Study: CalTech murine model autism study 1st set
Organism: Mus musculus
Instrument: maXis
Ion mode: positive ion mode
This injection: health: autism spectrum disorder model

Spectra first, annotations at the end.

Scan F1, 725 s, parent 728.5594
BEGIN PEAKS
(728.5532, 22) precursor
(726.5348, 8)
(725.5891, 4)
(725.5278, 9)
(686.4446, 4)
(685.4756, 2)
(685.4368, 4)
(685.2222, 5)
(684.2286, 4)
(681.4828, 2)
(591.5391, 2)
(588.5352, 4)
(587.5349, 12) C39H71O3+
(562.5243, 3)
(462.3076, 6)
(390.2756, 12)
(341.2967, 3)
(340.2876, 10)
(339.2892, 43) C21H39O3+
(308.2963, 4)
(305.2976, 2)
(265.2490, 3)
(247.2392, 3)
(204.1411, 2)
(185.0720, 3)
(184.0719, 100) C5H15NO4P+
(166.0596, 3)
(161.1348, 3)
(155.0066, 2)
(135.1170, 3)
(124.9997, 2)
(121.0997, 3)
(117.9240, 3)
(109.0998, 2)
(97.0992, 3)
(83.0837, 4)
END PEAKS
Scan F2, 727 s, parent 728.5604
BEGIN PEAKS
(728.5611, 50) precursor
(726.5332, 4)
(725.5279, 9)
(724.5441, 4)
(686.4551, 3)
(685.4350, 5)
(601.5181, 2)
(591.5423, 2)
(588.5397, 8) C35H75NO3P+
(588.4808, 2)
(587.5411, 21) C39H71O3+
(464.3118, 4)
(463.3016, 4)
(462.3018, 5)
(392.2913, 3)
(391.2729, 3)
(390.2785, 17) C27H36NO+
(340.2881, 10)
(339.2894, 74) C21H39O3+
(292.2923, 3)
(279.2648, 2)
(279.1048, 3)
(266.2560, 2)
(265.2536, 4)
(249.1170, 2)
(205.1915, 2)
(184.0720, 100) C5H15NO4P+
(183.9702, 2)
(140.1147, 2)
(125.0969, 3)
(125.0014, 3)
(123.0807, 4)
(97.0977, 2)
(97.0640, 2)
(95.0877, 4)
(93.0666, 2)
END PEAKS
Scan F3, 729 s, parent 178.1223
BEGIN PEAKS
(178.1209, 100) precursor
(162.0510, 7)
(138.0685, 5)
(135.9208, 8)
(119.0480, 24) C8H7O+
END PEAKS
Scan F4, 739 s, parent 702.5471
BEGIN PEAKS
(702.5494, 30)
(699.9542, 3)
(699.4572, 7)
(698.9501, 20)
(698.6788, 2)
(681.5408, 3)
(604.5403, 2)
(564.5408, 10)
(563.5446, 17)
(562.5312, 3)
(561.5233, 6) C37H69O3+
(518.3191, 2)
(505.5598, 2)
(493.1235, 2)
(445.1097, 2)
(436.2930, 2)
(390.2795, 7)
(364.2592, 12)
(340.2926, 15)
(339.2900, 19)
(314.2753, 4)
(313.2712, 13) C19H37O3+
(311.2583, 3)
(284.2964, 2)
(282.2820, 4)
(279.2705, 6)
(262.2516, 8) C18H32N+
(186.0754, 2)
(185.0775, 5)
(184.0718, 100) C5H15NO4P+
(137.1289, 2)
(124.9990, 5) C2H6O4P+
(121.1026, 4)
(111.1170, 2)
(86.0991, 3)
(85.1019, 3)
END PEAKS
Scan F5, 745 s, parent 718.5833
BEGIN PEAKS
(718.5804, 8) precursor
(716.5617, 1)
(701.5715, 1)
(663.4375, 1)
(608.4150, 1)
(577.5275, 2)
(558.5320, 5)
(557.5323, 29)
(556.5295, 100) C34H70NO4+
(556.4085, 2)
(540.5198, 1)
(539.5221, 15)
(538.5193, 31) C34H68NO3+
(520.5085, 3)
(318.2972, 4) C18H40NO3+
(301.2881, 3)
(300.2882, 11) C18H38NO2+
(283.2819, 2)
(282.2779, 11) C18H36NO+
(265.2507, 2)
(264.2691, 7) C18H34N+
(257.2630, 1)
(256.2662, 5)
(239.2425, 1)
(184.0725, 23)
(124.9993, 1)
(87.0432, 2)
END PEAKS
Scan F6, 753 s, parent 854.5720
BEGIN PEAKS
(854.5701, 54) precursor
(852.5849, 1)
(852.5391, 1)
(851.5451, 2)
(850.5735, 1)
(305.9829, 2)
(186.0750, 1)
(185.0777, 6)
(184.0724, 100) C5H15NO4P+
(124.9992, 4) C2H6O4P+
(86.0944, 1)
END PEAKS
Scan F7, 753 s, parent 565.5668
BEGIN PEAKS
(565.5675, 78) precursor
(563.5306, 3)
(563.4731, 2)
(563.4136, 3)
(563.3732, 3)
(562.5357, 8)
(562.4222, 2)
(562.3257, 5)
(561.5259, 2)
(544.3409, 2)
(542.5015, 2)
(537.3274, 2)
(504.2916, 2)
(339.1419, 2)
(328.3467, 3)
(327.9068, 2)
(327.3352, 19) C20H43N2O+
(326.2654, 2)
(312.3137, 2)
(311.3136, 24)
(310.3088, 82) C20H40NO+
(310.2762, 5)
(309.3635, 3)
(309.3225, 13) C20H41N2+
(308.2957, 2)
(300.3073, 3)
(299.3048, 22) C18H39N2O+
(285.2836, 2)
(284.2845, 2)
(283.2822, 24)
(282.2797, 100) C18H36NO+
(282.2125, 2)
(281.2920, 19) C18H37N2+
(265.2721, 2)
(146.0544, 2)
(101.0682, 2)
END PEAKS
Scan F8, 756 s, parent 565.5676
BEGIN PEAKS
(565.5668, 100) precursor
(563.5249, 5)
(563.3709, 4)
(562.8085, 2)
(562.5262, 9)
(562.0311, 1)
(559.4763, 1)
(552.2302, 1)
(547.3208, 2)
(522.5359, 1)
(516.9588, 2)
(516.3104, 1)
(367.2130, 4)
(340.3930, 1)
(328.1780, 2)
(327.3372, 15) C20H43N2O+
(327.2905, 2)
(312.3205, 2)
(311.3140, 17)
(310.3103, 86) C20H40NO+
(309.3238, 12) C20H41N2+
(309.2335, 3)
(308.2965, 1)
(300.3027, 5)
(299.3647, 2)
(299.3078, 12)
(283.2782, 15)
(283.2299, 1)
(282.2776, 58) C18H36NO+
(281.2978, 10)
(280.2633, 1)
(265.2484, 2)
(263.1657, 2)
(215.1752, 2)
(194.8250, 2)
(119.9570, 2)
END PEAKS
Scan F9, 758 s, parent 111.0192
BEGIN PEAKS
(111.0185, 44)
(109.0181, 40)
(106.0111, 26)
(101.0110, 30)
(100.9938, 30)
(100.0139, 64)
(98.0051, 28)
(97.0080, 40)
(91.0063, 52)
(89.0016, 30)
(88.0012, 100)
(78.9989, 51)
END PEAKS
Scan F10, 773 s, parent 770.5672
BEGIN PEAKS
(770.5662, 76) precursor
(768.5691, 43)
(768.4890, 8)
(767.6319, 6)
(767.5620, 10)
(767.4898, 11)
(709.5140, 14) C41H74O7P+
(634.5847, 6)
(633.5719, 11)
(631.5678, 33)
(631.2819, 6)
(630.5499, 74) C37H77NO4P+
(629.5454, 100) C41H73O4+
(629.3442, 6)
(628.5281, 7) C40H70NO4+
(627.5306, 19) C41H71O4+
(604.5388, 6)
(482.3195, 5) C23H49NO7P+
(463.3709, 6)
(385.2783, 8)
(342.2958, 12) C20H40NO3+
(341.3525, 6)
(341.3086, 22)
(310.3100, 8) C20H40NO+
(287.1828, 8) C15H27O5+
(273.2541, 5) C20H33+
(268.2757, 7)
(264.1895, 5)
(262.0207, 6)
(229.1417, 6) C12H21O4+
(205.1945, 6) C15H25+
(202.0407, 6)
(195.0032, 6) C5H8O6P+
(184.0731, 79)
(146.9840, 12) C4H4O4P+
(87.0434, 15) C4H7O2+
END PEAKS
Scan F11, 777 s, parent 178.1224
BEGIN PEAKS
(178.1210, 100) precursor
(144.9645, 4)
(135.9230, 4)
(123.0912, 5)
(119.0481, 22) C8H7O+
(91.0555, 8)
END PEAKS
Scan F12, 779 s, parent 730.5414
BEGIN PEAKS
(730.5402, 32) precursor
(728.5519, 5)
(728.5103, 3)
(728.2731, 1)
(727.9698, 3)
(727.5562, 5)
(727.4913, 4)
(727.4185, 2)
(726.5486, 3)
(712.4449, 1)
(686.4220, 1)
(667.4847, 2)
(667.4654, 2)
(663.4938, 1)
(590.5563, 1)
(587.5497, 1)
(587.5190, 1)
(544.4973, 1)
(440.2893, 1)
(392.2931, 2)
(365.3003, 2)
(364.3051, 1)
(364.2645, 2)
(339.2857, 1)
(337.2784, 2)
(300.1665, 1)
(223.0988, 2)
(185.0725, 4)
(184.0729, 100) C5H15NO4P+
(155.0068, 1)
(146.9804, 5)
(135.1176, 2)
(124.9984, 3)
(91.0723, 2)
(86.0966, 3)
END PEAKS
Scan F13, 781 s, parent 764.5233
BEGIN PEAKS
(764.5219, 70) precursor
(763.0032, 1)
(762.6025, 6)
(762.5140, 3)
(761.5859, 21)
(761.0486, 1)
(760.5845, 15)
(629.5482, 1)
(627.5356, 2)
(626.5187, 2)
(625.5071, 8)
(624.5076, 41)
(623.5034, 100) C41H67O4+
(578.5155, 2)
(577.5162, 5) C37H69O4+
(454.2860, 1)
(386.2769, 2)
(385.2707, 3)
(355.2810, 3)
(354.2803, 3)
(313.2723, 5) C19H37O3+
(311.2372, 1)
(282.2766, 3)
(239.2373, 4) C16H31O+
(201.1619, 1)
(186.0803, 1)
(185.0745, 6)
(184.0726, 63) C5H15NO4P+
(147.1160, 2)
(145.0995, 2)
(143.0853, 2)
(131.0851, 2)
(124.9970, 2)
(117.0684, 2)
(95.0866, 2)
(81.0686, 2)
END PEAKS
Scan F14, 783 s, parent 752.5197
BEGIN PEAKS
(752.5149, 100) precursor
(750.6161, 4)
(750.5325, 14)
(749.6286, 6)
(749.6009, 6)
(749.5348, 17)
(748.6018, 5)
(748.5266, 12)
(697.4661, 8)
(694.4402, 6) C36H66NNaO8P+
(693.4480, 27) C37H67NaO8P+
(578.5386, 5)
(577.5233, 4)
(573.4952, 7)
(573.3942, 4)
(570.4566, 12)
(569.4545, 20)
(551.5041, 9)
(548.4874, 4)
(547.4688, 23)
(441.2579, 4) C20H42O8P+
(388.2651, 6)
(362.2764, 4)
(361.2786, 6)
(331.2830, 4) C19H39O4+
(245.2303, 4)
(192.1778, 4)
(186.0766, 6)
(184.0719, 45)
(146.9802, 38) C2H5NaO4P+
(146.0930, 4) C8H13NNa+
(137.1023, 4)
(124.9966, 4)
(121.1036, 4)
(119.0839, 6) C9H11+
(86.0967, 12) C5H12N+
END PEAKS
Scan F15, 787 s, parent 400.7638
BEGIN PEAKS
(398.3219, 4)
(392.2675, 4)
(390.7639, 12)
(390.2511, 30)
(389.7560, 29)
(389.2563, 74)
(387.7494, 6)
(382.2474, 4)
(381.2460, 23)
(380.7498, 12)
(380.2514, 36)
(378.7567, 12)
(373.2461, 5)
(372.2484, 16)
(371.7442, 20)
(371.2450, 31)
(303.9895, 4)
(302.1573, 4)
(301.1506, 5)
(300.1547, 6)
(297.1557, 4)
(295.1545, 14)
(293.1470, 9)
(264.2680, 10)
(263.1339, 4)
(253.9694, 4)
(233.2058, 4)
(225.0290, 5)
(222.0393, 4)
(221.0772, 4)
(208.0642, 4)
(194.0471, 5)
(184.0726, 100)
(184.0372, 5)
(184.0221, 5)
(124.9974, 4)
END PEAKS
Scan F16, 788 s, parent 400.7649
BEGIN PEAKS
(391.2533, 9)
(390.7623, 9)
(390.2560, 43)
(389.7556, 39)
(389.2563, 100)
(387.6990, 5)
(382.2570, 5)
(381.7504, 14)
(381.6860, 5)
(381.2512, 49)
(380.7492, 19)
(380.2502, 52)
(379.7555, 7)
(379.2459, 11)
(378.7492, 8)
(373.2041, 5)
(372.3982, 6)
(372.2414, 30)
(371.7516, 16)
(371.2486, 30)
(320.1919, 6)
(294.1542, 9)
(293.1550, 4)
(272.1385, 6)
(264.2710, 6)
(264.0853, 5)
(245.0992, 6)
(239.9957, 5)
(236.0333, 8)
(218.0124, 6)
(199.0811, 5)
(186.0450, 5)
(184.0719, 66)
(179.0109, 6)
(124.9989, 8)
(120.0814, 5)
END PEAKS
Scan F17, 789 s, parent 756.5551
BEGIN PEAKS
(756.5526, 22) precursor
(754.5548, 4)
(753.5339, 3)
(752.5216, 3)
(725.5563, 3)
(704.5765, 1)
(698.4662, 1)
(697.4685, 2)
(693.4564, 1)
(614.5860, 1)
(570.4443, 2)
(552.4921, 1)
(551.5080, 3)
(185.0755, 3)
(184.0726, 100) C5H15NO4P+
(146.9808, 7)
(125.0000, 3)
(86.0949, 2)
END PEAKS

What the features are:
F1 (728.5594): Ion formula C41H79NO7P+; adduct and structure open. Class: Glycerophospholipids.
F2 (728.5604): Ion formula C41H79NO7P+; adduct and structure open. Class: Glycerophospholipids.
F3 (178.1223): Ion formula C11H16NO+; adduct and structure open.
F4 (702.5471): Ion formula C39H77NO7P+; adduct and structure open. Class: Glycerophospholipids.
F5 (718.5833): [M+H]+ of HexCer 34:0;O3, C40H79NO9.
F6 (854.5720): [M+H]+ of PC 42:10, C50H80NO8P (rule-based lipid annotation).
F7 (565.5668): C36H73N2O2+; most likely C36H72N2O2 as [M+H]+. No structure assigned.
Possible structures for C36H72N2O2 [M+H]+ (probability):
- N-[2-(hexadecanoylamino)ethyl]octadecanamide, CCCCCCCCCCCCCCCCCC(=O)NCCNC(=O)CCCCCCCCCCCCCCC: 52%
- other: 48%
F8 (565.5676): C36H73N2O2+; most likely C36H72N2O2 as [M+H]+. No structure assigned.
Possible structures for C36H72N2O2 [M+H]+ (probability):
- N-[2-(hexadecanoylamino)ethyl]octadecanamide, CCCCCCCCCCCCCCCCCC(=O)NCCNC(=O)CCCCCCCCCCCCCCC: 51%
- other: 49%
F9 (111.0192): Not annotated.
F10 (770.5672): Ion formula C43H81NO8P+; adduct and structure open. Class: Glycerophospholipids.
F11 (178.1224): Ion formula C11H16NO+; adduct and structure open.
F12 (730.5414): C40H77NO8P+; most likely C40H76NO8P as [M+H]+. No structure assigned. Class: Glycerophospholipids.
F13 (764.5233): Ion formula C43H75NO8P+; adduct and structure open. Class: Glycerophospholipids.
F14 (752.5197): Ion formula C40H76NNaO8P+; adduct and structure open. Class: Glycerophospholipids. Another ion of the same compound would help confirm this.
F15 (400.7638): Unknown.
F16 (400.7649): Not annotated.
F17 (756.5551): C42H79NO8P+; most likely C42H78NO8P as [M+H]+. No structure assigned. Class: Glycerophospholipids.
